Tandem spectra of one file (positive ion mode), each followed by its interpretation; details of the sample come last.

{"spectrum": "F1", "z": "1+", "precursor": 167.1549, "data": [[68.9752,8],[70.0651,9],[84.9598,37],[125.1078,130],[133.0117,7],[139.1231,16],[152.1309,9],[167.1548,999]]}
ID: Ion formula C10H19N2+; adduct and structure open. tR 13.3 min. Collision energy 30.
Peaks:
- 167.1548: precursor
- 139.1231: C8H15N2+
- 125.1078: C7H13N2+
- 70.0651: C4H8N+

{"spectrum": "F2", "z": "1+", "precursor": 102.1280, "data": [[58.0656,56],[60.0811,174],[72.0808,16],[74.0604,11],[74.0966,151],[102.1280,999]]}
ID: Ion formula C6H16N+; adduct and structure open. Likely class: Organonitrogen compounds. tR 13.3 min. Collision energy 30.
Peaks:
- 102.1280: precursor
- 74.0966: C4H12N+
- 72.0808: C4H10N+
- 60.0811: C3H10N+
- 58.0656: C3H8N+

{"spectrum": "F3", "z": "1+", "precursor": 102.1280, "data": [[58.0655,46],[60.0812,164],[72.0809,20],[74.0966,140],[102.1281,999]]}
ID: Ion formula C6H16N+; adduct and structure open. Likely class: Organonitrogen compounds. tR 13.4 min. Collision energy 30.
Peaks:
- 102.1281: precursor
- 74.0966: C4H12N+
- 72.0809: C4H10N+
- 60.0812: C3H10N+
- 58.0655: C3H8N+

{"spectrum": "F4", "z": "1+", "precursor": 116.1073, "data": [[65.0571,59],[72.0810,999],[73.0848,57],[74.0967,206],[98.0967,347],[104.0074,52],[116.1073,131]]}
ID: Ion formula C6H14NO+; adduct and structure open. tR 13.4 min. Collision energy 30.
Peaks:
- 116.1073: precursor
- 98.0967: C6H12N+
- 74.0967: C4H12N+
- 72.0810: C4H10N+

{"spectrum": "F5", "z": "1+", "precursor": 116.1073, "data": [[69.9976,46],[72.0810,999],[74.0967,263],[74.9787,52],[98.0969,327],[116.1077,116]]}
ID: Ion formula C6H14NO+; adduct and structure open. tR 13.4 min. Collision energy 30.
Peaks:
- 116.1077: precursor
- 98.0969: C6H12N+
- 74.0967: C4H12N+
- 72.0810: C4H10N+

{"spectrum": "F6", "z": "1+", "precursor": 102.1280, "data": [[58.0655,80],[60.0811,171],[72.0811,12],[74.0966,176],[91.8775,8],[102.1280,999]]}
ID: Ion formula C6H16N+; adduct and structure open. Likely class: Organonitrogen compounds. tR 13.4 min. Collision energy 30.
Peaks:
- 102.1280: precursor
- 74.0966: C4H12N+
- 72.0811: C4H10N+
- 60.0811: C3H10N+
- 58.0655: C3H8N+

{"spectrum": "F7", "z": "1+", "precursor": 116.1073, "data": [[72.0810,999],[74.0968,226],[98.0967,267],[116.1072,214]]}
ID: Ion formula C6H14NO+; adduct and structure open. tR 13.3 min. Collision energy 30.
Peaks:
- 116.1072: precursor
- 98.0967: C6H12N+
- 74.0968: C4H12N+
- 72.0810: C4H10N+

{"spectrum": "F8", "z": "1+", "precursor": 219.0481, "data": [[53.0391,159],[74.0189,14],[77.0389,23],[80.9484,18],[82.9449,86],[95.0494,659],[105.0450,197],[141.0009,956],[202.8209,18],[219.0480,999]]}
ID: C12H11O2S+; most likely C12H10O2S as [M+H]+. No structure assigned. Likely class: Benzene and substituted derivatives. tR 13.3 min. Collision energy 30.
Possible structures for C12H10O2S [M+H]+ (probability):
- Diphenylsulfone, O=S(=O)(c1ccccc1)c1ccccc1: 47%
- other: 53%
Peaks:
- 219.0480: precursor
- 141.0009: C6H5O2S+
- 95.0494: C6H7O+
- 53.0391: C4H5+

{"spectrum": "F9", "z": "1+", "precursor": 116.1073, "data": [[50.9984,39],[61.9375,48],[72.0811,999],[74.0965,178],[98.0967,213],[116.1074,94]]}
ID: Ion formula C6H14NO+; adduct and structure open. tR 13.3 min. Collision energy 30.
Peaks:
- 116.1074: precursor
- 98.0967: C6H12N+
- 74.0965: C4H12N+
- 72.0811: C4H10N+

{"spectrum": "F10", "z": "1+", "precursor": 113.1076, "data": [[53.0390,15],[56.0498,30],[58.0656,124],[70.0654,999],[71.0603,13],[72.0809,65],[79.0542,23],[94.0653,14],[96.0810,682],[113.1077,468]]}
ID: Ion formula C6H13N2+; adduct and structure open. tR 13.3 min. Collision energy 30.
Peaks:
- 113.1077: precursor
- 96.0810: C6H10N+
- 72.0809: C4H10N+
- 70.0654: C4H8N+
- 58.0656: C3H8N+

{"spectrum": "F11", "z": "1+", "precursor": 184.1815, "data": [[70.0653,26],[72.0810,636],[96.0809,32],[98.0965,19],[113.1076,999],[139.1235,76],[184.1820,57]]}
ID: Ion formula C10H22N3+; adduct and structure open. tR 13.4 min. Collision energy 30.
Peaks:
- 184.1820: precursor
- 139.1235: C8H15N2+
- 113.1076: C6H13N2+
- 72.0810: C4H10N+

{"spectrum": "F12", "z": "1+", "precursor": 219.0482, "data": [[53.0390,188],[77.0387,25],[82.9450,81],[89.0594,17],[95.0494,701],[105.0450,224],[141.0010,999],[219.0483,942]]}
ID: C12H11O2S+; most likely C12H10O2S as [M+H]+. No structure assigned. Likely class: Benzene and substituted derivatives. tR 13.3 min. Collision energy 30.
Possible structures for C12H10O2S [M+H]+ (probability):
- Diphenylsulfone, O=S(=O)(c1ccccc1)c1ccccc1: 47%
- other: 53%
Peaks:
- 219.0483: precursor
- 141.0010: C6H5O2S+
- 95.0494: C6H7O+
- 53.0390: C4H5+

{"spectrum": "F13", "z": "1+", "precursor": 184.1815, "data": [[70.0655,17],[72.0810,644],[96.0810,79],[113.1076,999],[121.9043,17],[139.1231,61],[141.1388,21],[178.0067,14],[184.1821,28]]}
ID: Ion formula C10H22N3+; adduct and structure open. tR 13.3 min. Collision energy 30.
Peaks:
- 184.1821: precursor
- 139.1231: C8H15N2+
- 113.1076: C6H13N2+
- 96.0810: C6H10N+
- 72.0810: C4H10N+

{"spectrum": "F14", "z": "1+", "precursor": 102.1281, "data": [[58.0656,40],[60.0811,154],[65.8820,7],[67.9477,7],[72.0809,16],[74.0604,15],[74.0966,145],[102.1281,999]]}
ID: Ion formula C6H16N+; adduct and structure open. Likely class: Organonitrogen compounds. tR 13.3 min. Collision energy 30.
Peaks:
- 102.1281: precursor
- 74.0966: C4H12N+
- 72.0809: C4H10N+
- 60.0811: C3H10N+
- 58.0656: C3H8N+

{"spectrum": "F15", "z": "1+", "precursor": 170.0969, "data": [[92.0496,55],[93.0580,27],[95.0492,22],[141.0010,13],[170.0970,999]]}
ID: Ion formula C12H12N+; adduct and structure open. Likely class: Benzene and substituted derivatives. tR 13.3 min. Collision energy 30.
Peaks:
- 170.0970: precursor
- 93.0580: C6H7N+•
- 92.0496: C6H6N+

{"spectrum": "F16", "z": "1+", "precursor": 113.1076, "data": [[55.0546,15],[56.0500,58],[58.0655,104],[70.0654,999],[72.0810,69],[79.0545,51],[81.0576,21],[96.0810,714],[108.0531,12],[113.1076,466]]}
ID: Ion formula C6H13N2+; adduct and structure open. tR 13.3 min. Collision energy 30.
Peaks:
- 113.1076: precursor
- 96.0810: C6H10N+
- 72.0810: C4H10N+
- 70.0654: C4H8N+
- 58.0655: C3H8N+
- 56.0500: C3H6N+

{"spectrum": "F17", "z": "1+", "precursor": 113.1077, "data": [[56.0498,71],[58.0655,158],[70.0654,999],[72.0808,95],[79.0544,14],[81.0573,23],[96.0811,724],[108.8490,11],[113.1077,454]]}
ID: Ion formula C6H13N2+; adduct and structure open. tR 13.4 min. Collision energy 30.
Peaks:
- 113.1077: precursor
- 96.0811: C6H10N+
- 72.0808: C4H10N+
- 70.0654: C4H8N+
- 58.0655: C3H8N+
- 56.0498: C3H6N+

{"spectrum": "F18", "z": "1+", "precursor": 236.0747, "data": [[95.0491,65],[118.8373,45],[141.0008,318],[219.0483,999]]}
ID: Diphenylsulfone, O=S(=O)(c1ccccc1)c1ccccc1; C12H10O2S, [M+NH4]+. No standard was run. Likely class: Benzene and substituted derivatives. tR 13.4 min. Collision energy 30.
Possible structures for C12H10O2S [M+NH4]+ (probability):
- Diphenylsulfone, O=S(=O)(c1ccccc1)c1ccccc1: 95%
- other: 5%
Peaks:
- 219.0483: C12H11O2S+
- 141.0008: C6H5O2S+ (*S(=O)(=O)c1ccccc1)
- 95.0491: C6H7O+

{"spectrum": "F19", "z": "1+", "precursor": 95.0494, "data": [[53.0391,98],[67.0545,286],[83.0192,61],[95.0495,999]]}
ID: Ion formula C6H7O+; adduct and structure open. tR 13.3 min. Collision energy 30.
Possible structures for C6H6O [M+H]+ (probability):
- Phenol, Oc1ccccc1: 16%
- bicyclo[2.2.0]hex-5-en-2-one, O=C1CC2C=CC12: 11%
- hex-3-en-5-yn-2-one, C#CC=CC(C)=O: 4%
- other: 69%
Peaks:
- 95.0495: precursor
- 67.0545: C5H7+
- 53.0391: C4H5+

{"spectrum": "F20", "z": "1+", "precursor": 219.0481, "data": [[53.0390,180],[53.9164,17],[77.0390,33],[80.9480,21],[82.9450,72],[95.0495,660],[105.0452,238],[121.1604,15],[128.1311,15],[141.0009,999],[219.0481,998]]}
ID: C12H11O2S+; most likely C12H10O2S as [M+H]+. No structure assigned. Likely class: Benzene and substituted derivatives. tR 13.4 min. Collision energy 30.
Possible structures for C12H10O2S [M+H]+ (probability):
- Diphenylsulfone, O=S(=O)(c1ccccc1)c1ccccc1: 47%
- other: 53%
Peaks:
- 219.0481: precursor
- 141.0009: C6H5O2S+
- 95.0495: C6H7O+
- 53.0390: C4H5+

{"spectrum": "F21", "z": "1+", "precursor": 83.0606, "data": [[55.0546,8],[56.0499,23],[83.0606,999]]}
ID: C4H7N2+; most likely C4H6N2 as [M+H]+. No structure assigned. tR 13.3 min. Collision energy 30.
Possible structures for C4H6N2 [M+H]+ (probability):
- Fomepizole, Cc1cn[nH]c1: 35%
- 4-methylimidazole, Cc1cnc[nH]1: 5%
- N-methylpyrazole, Cn1cccn1: 4%
- 5-methyl-1H-pyrazole, Cc1ccn[nH]1: 3%
- 1-Methylimidazole, Cn1ccnc1: 3%
- other: 50%
Peaks:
- 83.0606: precursor
- 56.0499: C3H6N+

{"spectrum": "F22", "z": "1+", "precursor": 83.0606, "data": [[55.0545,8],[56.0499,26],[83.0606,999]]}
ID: C4H7N2+; most likely C4H6N2 as [M+H]+. No structure assigned. tR 13.3 min. Collision energy 30.
Possible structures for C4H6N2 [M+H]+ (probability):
- Fomepizole, Cc1cn[nH]c1: 35%
- 4-methylimidazole, Cc1cnc[nH]1: 5%
- N-methylpyrazole, Cn1cccn1: 4%
- 5-methyl-1H-pyrazole, Cc1ccn[nH]1: 3%
- 1-Methylimidazole, Cn1ccnc1: 3%
- other: 50%
Peaks:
- 83.0606: precursor
- 56.0499: C3H6N+

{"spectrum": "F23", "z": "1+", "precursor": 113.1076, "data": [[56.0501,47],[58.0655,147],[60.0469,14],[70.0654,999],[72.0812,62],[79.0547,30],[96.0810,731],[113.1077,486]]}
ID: Ion formula C6H13N2+; adduct and structure open. tR 13.4 min. Collision energy 30.
Peaks:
- 113.1077: precursor
- 96.0810: C6H10N+
- 72.0812: C4H10N+
- 70.0654: C4H8N+
- 58.0655: C3H8N+
- 56.0501: C3H6N+

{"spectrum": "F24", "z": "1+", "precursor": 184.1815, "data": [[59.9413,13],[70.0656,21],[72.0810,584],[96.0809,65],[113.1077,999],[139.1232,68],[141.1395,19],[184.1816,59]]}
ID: Ion formula C10H22N3+; adduct and structure open. tR 13.3 min. Collision energy 30.
Peaks:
- 184.1816: precursor
- 139.1232: C8H15N2+
- 113.1077: C6H13N2+
- 96.0809: C6H10N+
- 72.0810: C4H10N+

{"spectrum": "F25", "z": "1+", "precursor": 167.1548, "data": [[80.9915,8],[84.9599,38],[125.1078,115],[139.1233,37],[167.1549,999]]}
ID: Ion formula C10H19N2+; adduct and structure open. tR 13.4 min. Collision energy 30.
Peaks:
- 167.1549: precursor
- 139.1233: C8H15N2+
- 125.1078: C7H13N2+

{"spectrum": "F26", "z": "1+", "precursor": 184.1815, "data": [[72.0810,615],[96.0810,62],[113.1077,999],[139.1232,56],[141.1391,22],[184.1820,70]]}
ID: Ion formula C10H22N3+; adduct and structure open. tR 13.4 min. Collision energy 30.
Peaks:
- 184.1820: precursor
- 139.1232: C8H15N2+
- 113.1077: C6H13N2+
- 96.0810: C6H10N+
- 72.0810: C4H10N+

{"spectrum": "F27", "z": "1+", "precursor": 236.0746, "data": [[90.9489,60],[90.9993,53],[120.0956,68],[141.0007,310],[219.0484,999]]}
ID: Ion formula C12H14NO2S+; adduct and structure open. tR 13.3 min. Collision energy 30.
Peaks:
- 219.0484: C12H11O2S+
- 141.0007: C6H5O2S+

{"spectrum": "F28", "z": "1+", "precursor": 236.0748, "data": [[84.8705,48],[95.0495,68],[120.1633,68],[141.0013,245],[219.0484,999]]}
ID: Diphenylsulfone, O=S(=O)(c1ccccc1)c1ccccc1; C12H10O2S, [M+NH4]+. No standard was run. Likely class: Benzene and substituted derivatives. tR 13.4 min. Collision energy 30.
Possible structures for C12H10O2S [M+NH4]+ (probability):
- Diphenylsulfone, O=S(=O)(c1ccccc1)c1ccccc1: 95%
- other: 5%
Peaks:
- 219.0484: C12H11O2S+
- 141.0013: C6H5O2S+ (*S(=O)(=O)c1ccccc1)
- 95.0495: C6H7O+

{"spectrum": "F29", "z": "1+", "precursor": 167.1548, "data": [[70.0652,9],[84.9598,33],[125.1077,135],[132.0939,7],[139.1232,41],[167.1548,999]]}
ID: Ion formula C10H19N2+; adduct and structure open. tR 13.3 min. Collision energy 30.
Peaks:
- 167.1548: precursor
- 139.1232: C8H15N2+
- 125.1077: C7H13N2+
- 70.0652: C4H8N+

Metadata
Sample origin: Homo sapiens
Mass spectrometer: Thermo Q Exactive Plus Orbitrap
Run details: time: time point 9; method: HILIC, positive mode; material: jejunum lumen supernatant; factor: Time point 9
Project: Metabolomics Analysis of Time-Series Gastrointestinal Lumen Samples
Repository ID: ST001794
